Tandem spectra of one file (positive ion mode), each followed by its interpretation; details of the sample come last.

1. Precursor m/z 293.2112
{"peaks": [[95.049, 58, "C6H7O+"], [95.086, 79, "C7H11+"], [107.086, 22, "C8H11+"], [109.101, 65, "C8H13+"], [113.096, 61, "C7H13O+"], [119.086, 26, "C9H11+"], [123.081, 25, "C8H11O+"], [137.096, 26, "C9H13O+"], [141.091, 22, "C8H13O2+"], [179.107, 27, "C11H15O2+"], [197.081, 27], [219.138, 30, "C14H19O2+ (loss of C4H10O)"], [233.154, 24, "C15H21O2+ (loss of C3H8O)"], [247.170, 25, "C16H23O2+ (loss of C2H6O)"], [261.149, 23], [275.165, 39], [275.201, 100, "C18H27O2+ (loss of H2O)"], [293.211, 100, "precursor"]]}
Result: Ion formula C18H29O3+; adduct and structure open. Elutes at 8.9 min.

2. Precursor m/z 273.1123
{"peaks": [[81.070, 17, "C6H9+"], [107.049, 4, "C7H7O+"], [109.065, 15, "C7H9O+"], [135.044, 8, "C8H7O2+"], [137.023, 6, "C7H5O3+"], [147.044, 5, "C9H7O2+"], [163.039, 100, "C9H7O3+"], [191.034, 11, "C10H7O4+ (loss of C6H10)"], [273.112, 6, "precursor"]]}
Result: Ion formula C16H17O4+; adduct and structure open. Elutes at 8.5 min.

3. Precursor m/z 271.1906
{"peaks": [[79.055, 6, "C6H7+"], [81.070, 27, "C6H9+"], [83.086, 5, "C6H11+"], [85.065, 5, "C5H9O+"], [93.070, 7, "C7H9+"], [95.086, 11, "C7H11+"], [97.065, 5, "C6H9O+"], [99.081, 35, "C6H11O+"], [109.101, 100, "C8H13+"], [111.081, 5, "C7H11O+"], [119.086, 14, "C9H11+"], [121.101, 11], [137.096, 19, "C9H13O+"], [139.112, 37, "C9H15O+"], [155.107, 38, "C9H15O2+"], [157.123, 29, "C9H17O2+"], [173.118, 40, "C9H17O3+ (loss of C6H10O)"], [271.191, 67, "precursor"]]}
Result: Ion formula C15H27O4+; adduct and structure open. Elutes at 8.1 min.

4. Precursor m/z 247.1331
{"peaks": [[81.070, 18, "C6H9+"], [105.070, 34, "C8H9+"], [117.070, 17, "C9H9+"], [123.044, 70, "C7H7O2+"], [124.087, 57], [131.086, 20, "C10H11+"], [137.060, 15, "C8H9O2+"], [145.101, 24], [153.055, 18, "C8H9O3+ (loss of C7H10)"], [159.117, 13, "C12H15+ (loss of C3H4O3)"], [187.076, 13, "C12H11O2+ (loss of C3H8O)"], [187.112, 21, "C13H15O+ (loss of C2H4O2)"], [197.096, 12, "C14H13O+ (loss of CH6O2)"], [201.128, 19, "C14H17O+ (loss of CH2O2)"], [203.070, 11, "C12H11O3+ (loss of C3H8)"], [215.107, 80, "C14H15O2+ (loss of CH4O)"], [229.123, 20, "C15H17O2+ (loss of H2O)"], [247.133, 100, "precursor"]]}
Result: Ion formula C15H19O3+; adduct and structure open. Elutes at 8.2 min.

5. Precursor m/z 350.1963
{"peaks": [[81.070, 20, "C6H9+"], [107.086, 19, "C8H11+"], [109.065, 20, "C7H9O+"], [116.071, 19], [135.080, 19], [161.096, 19, "C11H13O+"], [255.138, 24, "C17H19O2+ (loss of C2H9NO3)"], [269.154, 35, "C18H21O2+ (loss of CH7NO3)"], [273.149, 20, "C17H21O3+ (loss of C2H7NO2)"], [287.165, 50, "C18H23O3+ (loss of CH5NO2)"], [297.185, 24], [300.169, 18], [301.143, 23, "C18H21O4+ (loss of CH7NO)"], [315.159, 77, "C19H23O4+ (loss of H2O + NH3)"], [315.196, 44], [333.133, 22], [333.170, 100, "C19H25O5+ (loss of NH3)"], [333.207, 29]]}
Result: Ion formula C19H28NO5+; adduct and structure open. Elutes at 8.1 min.

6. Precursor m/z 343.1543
{"peaks": [[87.044, 18, "C4H7O2+"], [105.070, 9, "C8H9+"], [109.065, 9, "C7H9O+"], [133.065, 17, "C9H9O+"], [135.081, 13], [147.044, 17, "C9H7O2+"], [149.060, 8, "C9H9O2+"], [161.060, 18, "C10H9O2+"], [163.075, 11, "C10H11O2+"], [179.071, 23, "C10H11O3+"], [189.055, 65, "C11H9O3+"], [207.065, 100, "C11H11O4+"], [229.086, 10, "C14H13O3+"], [240.232, 11], [269.117, 13, "C17H17O3+ (loss of C3H6O2)"], [297.149, 8, "C19H21O3+ (loss of CH2O2)"], [325.143, 13, "C20H21O4+ (loss of H2O)"], [343.153, 14, "precursor"]]}
Result: Ion formula C20H23O5+; adduct and structure open. Elutes at 8.9 min.

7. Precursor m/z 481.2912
{"peaks": [[81.070, 4, "C6H9+"], [95.086, 9, "C7H11+"], [107.049, 5, "C7H7O+"], [111.081, 100, "C7H11O+"], [123.081, 5, "C8H11O+"], [141.091, 11, "C8H13O2+"], [264.160, 5, "C15H22NO3+"], [282.170, 7, "C15H24NO4+"], [300.181, 10, "C15H26NO5+"], [335.197, 8, "C18H27N2O4+"], [353.208, 53, "C18H29N2O5+"], [410.253, 4, "C22H36NO6+ (loss of C3H5NO)"], [463.281, 36, "C25H39N2O6+ (loss of H2O)"], [481.289, 6, "precursor"]]}
Result: Ion formula C25H41N2O7+; adduct and structure open. Elutes at 8.9 min.

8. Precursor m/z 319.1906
{"peaks": [[93.070, 21, "C7H9+"], [95.086, 20, "C7H11+"], [107.086, 26, "C8H11+"], [119.086, 21, "C9H11+"], [121.101, 19], [135.081, 21], [145.101, 38], [157.101, 25, "C12H13+"], [163.112, 27, "C11H15O+"], [175.112, 19, "C12H15O+"], [227.143, 21, "C16H19O+ (loss of C3H8O3)"], [259.133, 23, "C16H19O3+ (loss of C3H8O)"], [273.151, 20], [283.169, 25, "C19H23O2+ (loss of 2 H2O)"], [287.164, 27, "C18H23O3+ (loss of CH4O)"], [301.144, 28], [301.180, 67, "C19H25O3+ (loss of H2O)"], [319.191, 100, "precursor"]]}
Result: Ion formula C19H27O4+; adduct and structure open. Elutes at 8.2 min.

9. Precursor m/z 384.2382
{"peaks": [[79.055, 62, "C6H7+"], [81.070, 58, "C6H9+"], [91.054, 94, "C7H7+"], [93.070, 84, "C7H9+"], [105.070, 67, "C8H9+"], [107.086, 52, "C8H11+"], [117.070, 100, "C9H9+"], [119.086, 68, "C9H11+"], [121.101, 67], [131.086, 91, "C10H11+"], [133.101, 93], [143.086, 51, "C11H11+"], [145.101, 68], [157.101, 67, "C12H13+"], [159.117, 62, "C12H15+"], [161.096, 68, "C11H13O+"], [183.117, 74, "C14H15+"], [201.128, 64, "C14H17O+"]]}
Result: C20H34NO6+; most likely C20H30O6 as [M+NH4]+. No structure assigned. Elutes at 8.6 min.

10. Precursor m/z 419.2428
{"peaks": [[79.055, 16, "C6H7+"], [81.070, 16, "C6H9+"], [91.054, 14, "C7H7+"], [93.070, 18, "C7H9+"], [95.086, 20, "C7H11+"], [100.112, 15], [107.086, 20, "C8H11+"], [109.065, 97, "C7H9O+"], [123.081, 18, "C8H11O+"], [131.086, 18, "C10H11+"], [135.081, 28], [149.096, 100, "C10H13O+"], [151.076, 25, "C9H11O2+"], [169.086, 34, "C9H13O3+"], [236.149, 23], [237.152, 16], [355.188, 37], [419.238, 21]]}
Result: Ion formula C24H35O6+; adduct and structure open. Elutes at 8.9 min.

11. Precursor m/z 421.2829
{"peaks": [[80.050, 8, "C5H6N+"], [81.070, 5, "C6H9+"], [91.054, 6, "C7H7+"], [93.070, 6, "C7H9+"], [94.065, 33, "C6H8N+"], [95.086, 4, "C7H11+"], [105.070, 5, "C8H9+"], [119.086, 7, "C9H11+"], [133.101, 5], [142.027, 10, "C2H9NO4P+"], [245.226, 5, "C18H29+"], [262.253, 100, "C18H32N+"], [280.264, 11, "C18H34NO+"]]}
Result: C20H42N2O5P+; most likely C20H41N2O5P as [M+H]+. No structure assigned. Class: Organic phosphoric acids and derivatives. Elutes at 8.2 min.
Structure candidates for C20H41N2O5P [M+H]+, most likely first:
- CCCCCCCCCC=CCCC=CC(O)C(N)COP(=O)(O)OCCN (in silico): 16%
- something else: 84%

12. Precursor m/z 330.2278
{"peaks": [[95.086, 18, "C7H11+"], [105.070, 17, "C8H9+"], [107.086, 20, "C8H11+"], [109.065, 17, "C7H9O+"], [109.101, 19, "C8H13+"], [121.101, 18], [123.081, 16, "C8H11O+"], [147.117, 20, "C11H15+"], [149.096, 24, "C10H13O+"], [165.127, 21, "C11H17O+"], [175.112, 20, "C12H15O+"], [203.179, 16, "C15H23+"], [221.117, 19], [231.174, 17, "C16H23O+ (loss of CH9NO4)"], [249.185, 97, "C16H25O2+ (loss of CH7NO3)"], [267.196, 83, "C16H27O3+ (loss of CH5NO2)"], [277.180, 100, "C17H25O3+ (loss of 2 H2O + NH3)"], [295.191, 76, "C17H27O4+ (loss of H2O + NH3)"]]}
Result: C17H32NO5+; most likely C17H28O5 as [M+NH4]+. No structure assigned. Elutes at 8.6 min.

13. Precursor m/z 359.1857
{"peaks": [[81.070, 43, "C6H9+"], [93.070, 40, "C7H9+"], [107.086, 37, "C8H11+"], [109.065, 37, "C7H9O+"], [117.070, 29, "C9H9+"], [119.086, 29, "C9H11+"], [121.065, 50, "C8H9O+"], [135.081, 83], [145.065, 26, "C10H9O+"], [159.081, 74, "C11H11O+"], [163.076, 100, "C10H11O2+"], [177.091, 34, "C11H13O2+"], [195.102, 99, "C11H15O3+"], [203.107, 26, "C13H15O2+"], [244.142, 27], [304.163, 45], [341.175, 59, "C21H25O4+ (loss of H2O)"], [359.184, 90, "precursor"]]}
Result: Ion formula C21H27O5+; adduct and structure open. Elutes at 8.7 min.

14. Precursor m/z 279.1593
{"peaks": [[107.086, 22, "C8H11+"], [109.101, 25, "C8H13+"], [119.086, 22, "C9H11+"], [133.101, 20], [135.081, 20], [145.101, 28], [149.024, 45], [159.117, 25, "C12H15+"], [173.097, 20, "C12H13O+"], [173.132, 22], [187.112, 20, "C13H15O+ (loss of C3H8O3)"], [201.128, 23, "C14H17O+ (loss of C2H6O3)"], [215.143, 22, "C15H19O+ (loss of CH2O2 + H2O)"], [219.138, 42, "C14H19O2+ (loss of C2H4O2)"], [233.154, 36, "C15H21O2+ (loss of CH2O2)"], [243.138, 22, "C16H19O2+ (loss of 2 H2O)"], [261.149, 95, "C16H21O3+ (loss of H2O)"], [279.159, 100, "precursor"]]}
Result: Level 3: related to the [M+H]+ ion of parthenolide, C=C1C(=O)OC2C1CCC(C)=CCCC1(C)OC21, with +CH2O (+30.0106 Da). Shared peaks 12, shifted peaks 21. Likely C16H22O4, observed as [M+H]+. The scaffold is a hypothesis. Elutes at 8.0 min.

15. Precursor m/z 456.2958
{"peaks": [[95.086, 80, "C7H11+"], [107.086, 31, "C8H11+"], [109.101, 67, "C8H13+"], [123.080, 25, "C8H11O+"], [125.060, 30, "C7H9O2+"], [133.101, 58], [135.080, 25], [137.096, 49, "C9H13O+"], [149.096, 38, "C10H13O+"], [151.076, 50, "C9H11O2+"], [161.133, 35, "C12H17+"], [169.086, 100, "C9H13O3+"], [177.091, 37, "C11H13O2+"], [195.102, 61, "C11H15O3+"], [213.112, 80, "C11H17O4+"], [229.159, 25, "C16H21O+"], [385.238, 55, "C24H33O4+ (loss of H9NO3)"], [403.249, 77, "C24H35O5+ (loss of 2 H2O + NH3)"]]}
Result: C24H42NO7+; most likely C24H38O7 as [M+NH4]+. No structure assigned. Elutes at 8.6 min.

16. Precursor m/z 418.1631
{"peaks": [[93.070, 14, "C7H9+"], [97.029, 14, "C5H5O2+"], [111.080, 21, "C7H11O+"], [121.065, 14, "C8H9O+"], [135.081, 14], [137.060, 15, "C8H9O2+"], [139.076, 18, "C8H11O2+"], [175.076, 15, "C11H11O2+"], [193.086, 71, "C11H13O3+"], [217.086, 23, "C13H13O3+"], [251.128, 44, "C14H19O4+"], [253.106, 14], [311.128, 16, "C16H22ClNO3+•"], [329.139, 44, "C16H24ClNO4+•"], [347.149, 84, "C16H26ClNO5+•"], [365.160, 100], [401.137, 42, "C19H26ClO7+ (loss of NH3)"], [401.196, 15]]}
Result: Ion formula C19H29ClNO7+; adduct and structure open. Elutes at 8.0 min.

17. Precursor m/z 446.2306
{"peaks": [[79.055, 16, "C6H7+"], [81.070, 18, "C6H9+"], [93.070, 20, "C7H9+"], [95.086, 14, "C7H11+"], [105.070, 14, "C8H9+"], [107.086, 20, "C8H11+"], [119.086, 16, "C9H11+"], [121.101, 14], [131.086, 11, "C10H11+"], [133.101, 17], [135.081, 12], [145.101, 12], [147.117, 13, "C11H15+"], [157.101, 11, "C12H13+"], [305.212, 100, "C19H29O3+"], [411.221, 12], [423.057, 17], [429.233, 11]]}
Result: [M+H]+ of LPE 16:4, C21H36NO7P (rule-based lipid annotation). Elutes at 8.6 min.

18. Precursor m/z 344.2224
{"peaks": [[81.070, 14, "C6H9+"], [91.054, 17, "C7H7+"], [93.070, 18, "C7H9+"], [95.086, 14, "C7H11+"], [98.060, 19, "C5H8NO+"], [107.086, 19, "C8H11+"], [113.060, 15, "C6H9O2+"], [119.086, 15, "C9H11+"], [123.080, 15, "C8H11O+"], [133.101, 21], [157.101, 23, "C12H13+"], [161.096, 21, "C11H13O+"], [175.112, 15, "C12H15O+"], [185.096, 81, "C13H13O+"], [202.123, 18, "C13H16NO+"], [295.154, 16], [309.170, 16], [344.223, 100, "precursor"]]}
Result: Ion formula C21H30NO3+; adduct and structure open. Elutes at 8.1 min.

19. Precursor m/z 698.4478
{"peaks": [[81.070, 2, "C6H9+"], [95.086, 3, "C7H11+"], [107.086, 2, "C8H11+"], [110.097, 2, "C7H12N+"], [113.096, 2, "C7H13O+"], [121.101, 2], [133.101, 2], [156.102, 4, "C8H14NO2+"], [210.185, 2, "C13H24NO+"], [238.180, 5, "C14H24NO2+"], [294.207, 3, "C17H28NO3+"], [312.217, 2, "C17H30NO4+"], [426.338, 3, "C28H44NO2+"], [444.348, 3, "C28H46NO3+"], [500.373, 4, "C31H50NO4+"], [518.385, 10, "C31H52NO5+"], [536.395, 15, "C31H54NO6+"], [698.448, 100, "precursor"]]}
Result: Tentative composition C37H64NO11+. Elutes at 8.9 min.

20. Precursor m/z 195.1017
{"peaks": [[79.055, 6, "C6H7+"], [91.054, 5, "C7H7+"], [93.070, 7, "C7H9+"], [107.049, 5, "C7H7O+ (loss of C4H8O2)"], [107.086, 6, "C8H11+ (loss of C3H4O3)"], [117.070, 9, "C9H9+ (loss of C2H6O3)"], [121.065, 77, "C8H9O+ (loss of C3H6O2)"], [121.101, 5], [135.081, 31], [135.117, 5], [145.065, 9, "C10H9O+ (loss of CH6O2)"], [163.076, 100, "C10H11O2+ (loss of CH4O)"], [177.091, 11, "C11H13O2+ (loss of H2O)"], [195.102, 20, "precursor"]]}
Result: Ion formula C11H15O3+; adduct and structure open. May be an in-source fragment of scan 15. Elutes at 8.6 min.

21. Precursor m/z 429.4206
{"peaks": [[81.070, 34, "C6H9+"], [93.070, 15, "C7H9+"], [95.049, 10], [95.086, 26, "C7H11+"], [107.086, 16, "C8H11+"], [109.065, 9], [109.101, 23, "C8H13+"], [121.101, 16], [123.117, 12, "C9H15+"], [135.080, 9], [135.117, 11, "C10H15+"], [137.133, 13, "C10H17+"], [138.128, 15, "C9H16N+"], [140.144, 15, "C9H18N+"], [149.133, 16, "C11H17+"], [208.206, 34, "C14H26N+"], [276.269, 100, "C19H34N+"], [429.421, 63, "precursor"]]}
Result: C29H53N2+; most likely C29H52N2 as [M+H]+. No structure assigned. Elutes at 8.5 min.
Structure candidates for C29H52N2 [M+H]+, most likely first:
- CC(C)=CCNCCCCN(CC=C(C)C)CC1C(C)=CCC2C(C)(C)CCCC12C: 19%
- CC(C)=CCCC(C)=CCCC(C)=CCNCCCCNCC=C(C)CCC=C(C)C (in silico): 10%
- something else: 71%

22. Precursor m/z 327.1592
{"peaks": [[81.070, 38, "C6H9+"], [87.044, 22, "C4H7O2+"], [95.086, 21, "C7H11+"], [105.070, 20, "C8H9+"], [107.049, 42, "C7H7O+"], [109.065, 20, "C7H9O+"], [119.049, 25, "C8H7O+"], [121.065, 55, "C8H9O+"], [121.101, 19], [123.044, 30, "C7H7O2+"], [147.044, 71, "C9H7O2+"], [149.060, 25, "C9H9O2+"], [165.055, 68, "C9H9O3+"], [167.071, 44, "C9H11O3+"], [267.138, 19, "C18H19O2+ (loss of C2H4O2)"], [281.155, 30, "C19H21O2+ (loss of CH2O2)"], [309.148, 30, "C20H21O3+ (loss of H2O)"], [327.159, 100, "precursor"]]}
Result: Ion formula C20H23O4+; adduct and structure open. Elutes at 8.9 min.

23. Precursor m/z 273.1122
{"peaks": [[79.054, 13, "C6H7+"], [81.070, 72, "C6H9+"], [107.049, 15, "C7H7O+"], [109.065, 55, "C7H9O+"], [119.049, 21, "C8H7O+"], [121.065, 8, "C8H9O+"], [135.044, 11, "C8H7O2+"], [145.029, 20, "C9H5O2+"], [147.044, 73, "C9H7O2+"], [157.040, 12], [163.039, 100, "C9H7O3+"], [173.023, 8], [191.034, 79, "C10H7O4+ (loss of C6H10)"], [209.044, 10], [209.096, 9, "C15H13O+ (loss of CH2O2 + H2O)"], [227.106, 14, "C15H15O2+ (loss of CH2O2)"], [255.101, 8], [273.113, 17, "precursor"]]}
Result: Ion formula C16H17O4+; adduct and structure open. Elutes at 7.9 min.

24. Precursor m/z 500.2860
{"peaks": [[81.070, 30, "C6H9+"], [91.054, 42, "C7H7+"], [93.070, 27, "C7H9+"], [105.070, 30, "C8H9+"], [119.086, 33, "C9H11+"], [129.070, 27, "C10H9+"], [131.086, 70, "C10H11+"], [133.101, 40], [135.080, 28], [143.086, 36, "C11H11+"], [145.101, 100], [159.117, 27, "C12H15+"], [169.101, 49, "C13H13+"], [183.117, 30, "C14H15+"], [187.148, 30, "C14H19+"], [211.149, 39, "C16H19+"], [229.160, 31, "C16H21O+"], [311.258, 33, "C19H35O3+"]]}
Result: Ion formula C25H42NO9+; adduct and structure open. Elutes at 8.6 min.

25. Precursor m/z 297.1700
{"peaks": [[95.086, 5, "C7H11+"], [107.086, 5, "C8H11+"], [109.065, 16, "C7H9O+"], [135.081, 5], [151.076, 14, "C9H11O2+"], [153.018, 7, "C7H5O4+"], [155.107, 8, "C9H15O2+"], [156.110, 9], [159.081, 4, "C11H11O+"], [187.112, 4, "C13H15O+"], [193.123, 100, "C12H17O2+"], [195.102, 5, "C11H15O3+"], [205.122, 4, "C13H17O2+ (loss of C3H8O3)"], [219.138, 10, "C14H19O2+ (loss of C2H6O3)"], [235.170, 6, "C15H23O2+ (loss of CH2O3)"], [243.138, 16, "C16H19O2+ (loss of 3 H2O)"], [261.149, 39, "C16H21O3+ (loss of 2 H2O)"], [279.160, 8, "C16H23O4+ (loss of H2O)"]]}
Result: C16H25O5+; most likely C16H24O5 as [M+H]+. No structure assigned. Elutes at 8.1 min.

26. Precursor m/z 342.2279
{"peaks": [[107.086, 31, "C8H11+"], [149.096, 29, "C10H13O+"], [155.107, 24, "C9H15O2+"], [159.117, 30, "C12H15+"], [179.107, 25, "C11H15O2+"], [187.112, 26, "C13H15O+"], [205.122, 43], [207.138, 22, "C13H19O2+"], [217.159, 25, "C15H21O+"], [233.117, 39], [243.175, 28, "C17H23O+ (loss of CH9NO4)"], [245.154, 22, "C16H21O2+ (loss of C2H11NO3)"], [251.128, 25], [261.185, 47, "C17H25O2+ (loss of CH7NO3)"], [271.169, 44, "C18H23O2+ (loss of H9NO3)"], [289.180, 55, "C18H25O3+ (loss of 2 H2O + NH3)"], [307.190, 100, "C18H27O4+ (loss of H2O + NH3)"], [325.201, 24, "C18H29O5+ (loss of NH3)"]]}
Result: C18H32NO5+; most likely C18H28O5 as [M+NH4]+. No structure assigned. Elutes at 7.8 min.

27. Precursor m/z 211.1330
{"peaks": [[123.081, 7, "C8H11O+ (loss of C4H8O2)"], [133.101, 8], [151.112, 100, "C10H15O+ (loss of C2H4O2)"], [165.128, 13, "C11H17O+ (loss of CH2O2)"], [193.123, 5, "C12H17O2+ (loss of H2O)"], [211.133, 21, "precursor"]]}
Result: C12H19O3+; most likely C12H18O3 as [M+H]+. No structure assigned. Elutes at 8.7 min.
Structure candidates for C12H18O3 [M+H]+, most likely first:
- Jasmonic acid, CCC=CCC1C(=O)CCC1CC(=O)O: 21%
- CCCc1oc(CCC(=O)O)c(C)c1C (in silico): 9%
- something else: 70%

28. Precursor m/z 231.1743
{"peaks": [[83.086, 11, "C6H11+"], [91.054, 14, "C7H7+"], [105.070, 17, "C8H9+"], [119.086, 15, "C9H11+"], [121.101, 9], [131.086, 19, "C10H11+"], [133.101, 25], [143.086, 14, "C11H11+ (loss of C5H12O)"], [145.101, 18], [147.117, 29, "C11H15+ (loss of C5H8O)"], [157.101, 19, "C12H13+ (loss of C4H10O)"], [159.117, 8, "C12H15+ (loss of C4H8O)"], [171.117, 26, "C13H15+ (loss of C3H8O)"], [185.133, 20, "C14H17+ (loss of C2H6O)"], [189.128, 9, "C13H17O+ (loss of C3H6)"], [213.130, 11], [213.164, 45, "C16H21+ (loss of H2O)"], [231.175, 100, "precursor"]]}
Result: Ion formula C16H23O+; adduct and structure open. Elutes at 9.0 min.

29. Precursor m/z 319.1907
{"peaks": [[79.055, 23, "C6H7+"], [81.070, 32, "C6H9+"], [93.070, 25, "C7H9+"], [95.086, 21, "C7H11+"], [105.070, 21, "C8H9+"], [107.086, 29, "C8H11+"], [109.065, 22, "C7H9O+"], [119.086, 28, "C9H11+"], [121.101, 21], [131.086, 26, "C10H11+"], [133.101, 21], [135.081, 22], [157.101, 23, "C12H13+"], [161.096, 20, "C11H13O+"], [273.185, 24, "C18H25O2+ (loss of CH2O2)"], [291.196, 26, "C18H27O3+ (loss of CO)"], [301.180, 55, "C19H25O3+ (loss of H2O)"], [319.191, 100, "precursor"]]}
Result: Ion formula C19H27O4+; adduct and structure open. Elutes at 8.6 min.

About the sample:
Source given for the study: Ocean Environmental Samples
Mass spectrometer: Q Exactive
Study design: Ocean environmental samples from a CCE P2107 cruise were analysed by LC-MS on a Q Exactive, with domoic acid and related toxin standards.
Setting: ocean, CCE P2107 cruise
Method: Q Exactive
Project: 220420 CCEP2107JA EnvMetabOrbi
Tags: Ocean
